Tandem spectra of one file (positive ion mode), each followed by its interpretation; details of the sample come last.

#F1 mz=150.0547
150.0552	100	C8H8NO2+ (precursor)
94.0650	40	C6H8N+
122.0602	29	C7H8NO+
122.0192	20
106.0650	13	C7H8N+
99.0032	9
67.0547	8	C5H7+
133.0512	6	C8H7NO+•
122.0711	6
132.0040	4
128.0196	4
94.0398	3
90.9036	3
65.0389	2	C5H5+
Assignment: The ion is C8H8NO2+. Eluted at 27 s.
Structure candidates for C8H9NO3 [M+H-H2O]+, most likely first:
- 0.42 Pyridoxal, Cc1ncc(CO)c(C=O)c1O
- 0.58 something else

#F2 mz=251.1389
163.0388	100	C9H7O3+ caffeoyl acylium
72.0810	30	C4H10N+
89.1074	28	C4H13N2+
251.1397	20	C13H19N2O3+ (precursor)
234.1120	15	C13H16NO3+
137.0457	6
145.0275	5
128.8844	5
218.7762	4
107.8728	4
155.8163	4
246.7760	4
63.9846	4
67.9066	4
Assignment: Best structure, with high confidence: Caffeoyl putrescin, NCCCCNC(=O)C=Cc1ccc(O)c(O)c1 (C13H18N2O3, [M+H]+). Eluted at 32 s.
Structure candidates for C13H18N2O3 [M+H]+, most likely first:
- 0.98 Caffeoyl putrescin, NCCCCNC(=O)C=Cc1ccc(O)c(O)c1
- 0.02 something else

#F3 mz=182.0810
136.0756	100	C8H10NO+
165.0547	35	C9H9O3+
123.0440	35	C7H7O2+
95.0602	24
159.0131	21
119.0492	19	C8H7O+
147.0438	18	C9H7O2+
112.0868	12
91.0542	7	C7H7+
154.0348	6
182.0809	6	C9H12NO3+ (precursor)
164.1176	4
130.9820	4
131.0187	3
Assignment: Level 3: C9H11NO3 | [M+H]+ | Tyrosine or isomer | NC(Cc1ccc(O)cc1)C(=O)O. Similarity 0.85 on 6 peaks. Eluted at 23 s.

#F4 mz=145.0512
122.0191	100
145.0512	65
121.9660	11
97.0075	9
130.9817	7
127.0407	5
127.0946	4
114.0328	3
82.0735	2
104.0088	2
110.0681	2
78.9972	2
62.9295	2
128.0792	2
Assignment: No confident match or formula. Eluted at 28 s.

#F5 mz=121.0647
121.0646	100	C8H9O+ (precursor)
93.0698	43	C7H9+
103.0541	39	C8H7+
91.0541	27	C7H7+
95.0490	13	C6H7O+
105.0446	3
53.0390	3	C4H5+
97.0076	2
84.9597	2
81.0447	2
77.0387	1
93.0445	1
105.0368	1
55.0183	1
Assignment: The ion is C8H9O+. Eluted at 21 s.

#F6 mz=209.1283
209.1279	100	C11H17N2O2+ (precursor)
165.1384	58	C10H17N2+
136.1115	15	C9H14N+
94.0650	14	C6H8N+
136.0754	8	C8H10NO+
110.0962	8	C7H12N+
146.0602	7	C9H8NO+
192.0647	7
135.0545	7	C7H7N2O+
203.9379	6
172.2246	6
60.0316	5
Assignment: The ion is C11H17N2O2+. Eluted at 32 s.

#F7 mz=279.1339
116.0705	100	C5H10NO2+
136.0754	75	C8H10NO+ tyrosine immonium
70.0653	19	C4H8N+ pyrrolinium (proline/pyrrolidine immonium)
279.1321	14	C14H19N2O4+ (precursor)
149.0235	10	C8H5O3+
114.0548	7	C5H8NO2+
274.8586	6
167.8973	6
113.8812	6
Assignment: tyrosyl-proline, C14H18N2O4, [M+H]+, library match (level 2). SMILES NC(Cc1ccc(O)cc1)C(=O)N1CCCC1C(=O)O. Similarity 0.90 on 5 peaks. Eluted at 33 s.

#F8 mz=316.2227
316.2229	100	C15H30N3O4+ (precursor)
100.0756	68	C5H10NO+
116.0707	13	C5H10NO2+
298.2115	8	C15H28N3O3+
199.1435	4	C10H19N2O2+
183.1492	4	C10H19N2O+
173.8611	2
222.0587	2
205.0243	2
249.2653	2
74.0075	2
81.9005	2
Assignment: Best ion formula, uncertain: C15H30N3O4+. Eluted at 24 s.

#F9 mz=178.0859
119.0490	100	C8H7O+
136.0752	63	C8H10NO+
91.0541	24	C7H7+
58.0655	23	C3H8N+
178.0856	21	C10H12NO2+ (precursor)
172.9521	21
148.8804	8
117.0190	7
57.9699	6
Assignment: The ion is C10H12NO2+. Eluted at 34 s.

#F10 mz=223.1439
206.1173	100	C12H16NO2+
72.0810	43	C4H10N+
223.1434	31	C12H19N2O2+ (precursor)
107.0492	22	C7H7O+
136.0757	18	C8H10NO+
179.1176	10	C10H15N2O+
183.0327	6
76.8949	5
187.0990	5
Assignment: The ion is C12H19N2O2+. Eluted at 30 s.

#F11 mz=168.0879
126.0661	100	C5H8N3O+
151.0613	75	C6H7N4O+
168.0879	46	C6H10N5O+ (precursor)
144.9973	6
95.0604	4	C5H7N2+
130.9818	3
107.0493	2
112.0866	2
150.0549	2
124.0504	1
Assignment: C6H10N5O+; most likely C6H9N5O as [M+H]+. No structure assigned. Class: Diazines. Eluted at 24 s.

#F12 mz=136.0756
91.0541	100	C7H7+
136.0754	69	C8H10NO+ (precursor)
119.0490	48	C8H7O+
118.0647	26	C8H8N+
55.9349	8
119.0353	7
76.9330	6
117.9592	5
126.9547	4
117.1105	3
94.0402	3
87.0113	3
94.0654	3
57.0821	2
Assignment: The ion is C8H10NO+. Eluted at 31 s.

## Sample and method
Source given for the study: environmental samples
Acquired on: Q Exactive
Preparation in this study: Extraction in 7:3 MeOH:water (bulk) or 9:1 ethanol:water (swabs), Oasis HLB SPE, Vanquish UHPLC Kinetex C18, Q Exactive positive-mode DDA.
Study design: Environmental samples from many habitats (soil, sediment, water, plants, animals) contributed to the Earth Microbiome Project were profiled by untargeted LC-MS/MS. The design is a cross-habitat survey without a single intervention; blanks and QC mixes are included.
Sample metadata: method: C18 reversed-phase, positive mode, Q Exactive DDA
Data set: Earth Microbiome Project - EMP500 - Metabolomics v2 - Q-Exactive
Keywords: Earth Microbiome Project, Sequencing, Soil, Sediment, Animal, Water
